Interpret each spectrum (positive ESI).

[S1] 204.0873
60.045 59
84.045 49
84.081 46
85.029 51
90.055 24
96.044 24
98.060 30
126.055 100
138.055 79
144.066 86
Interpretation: Composition C8H14NO5+; not identified further. Possibly formed in the source. Confidence 1.00. Observed at 19 s.
Annotated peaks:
- 60.045: C2H6NO+ (C6H8O4 lost)
- 84.045: C4H6NO+ (C4H8O4 lost)
- 84.081: C5H10N+ (C3H4O5 lost)
- 85.029: C4H5O2+ (C4H9NO3 lost)
- 90.055: C3H8NO2+ (C5H6O3 lost)
- 96.044: C5H6NO+ (C3H8O4 lost)
- 98.060: C5H8NO+ (C3H6O4 lost)
- 126.055: C6H8NO2+ (C2H6O3 lost)
- 138.055: C7H8NO2+ (CH6O3 lost)
- 144.066: C6H10NO3+ (C2H4O2 lost)

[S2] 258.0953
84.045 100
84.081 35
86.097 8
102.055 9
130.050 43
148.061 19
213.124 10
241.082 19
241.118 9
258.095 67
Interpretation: Composition C9H17NNaO6+; not identified further. This ion alone may not settle the call. Confidence 0.97. Observed at 20 s.
Annotated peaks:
- 84.045: C4H6NO+ (C5H11NaO5 lost)
- 84.081: C5H10N+ (C4H7NaO6 lost)
- 86.097: C5H12N+ (C4H5NaO6 lost)
- 102.055: C4H8NO2+ (C5H9NaO4 lost)
- 130.050: C5H8NO3+ (C4H9NaO3 lost)
- 148.061: C5H10NO4+ (C4H7NaO2 lost)
- 258.095: precursor

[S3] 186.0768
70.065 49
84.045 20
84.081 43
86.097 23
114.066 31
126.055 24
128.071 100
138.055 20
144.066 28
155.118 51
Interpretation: Composition C8H12NO4+; not identified further. Possibly formed in the source. Confidence 1.00. Observed at 19 s.
Annotated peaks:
- 70.065: C4H8N+ (C4H4O4 lost)
- 84.045: C4H6NO+ (C4H6O3 lost)
- 84.081: C5H10N+ (C3H2O4 lost)
- 86.097: C5H12N+ (C3O4 lost)
- 126.055: C6H8NO2+ (C2H4O2 lost)
- 128.071: C6H10NO2+ (C2H2O2 lost)
- 138.055: C7H8NO2+ (CH4O2 lost)
- 144.066: C6H10NO3+ (C2H2O lost)

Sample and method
Sample origin: Mus musculus
Instrument: Q Exactive
Sample: treatment: mono-colonized with Bacteroides massiliensis; material: feces
Title: Mono-Colonized GF Reporter Mice
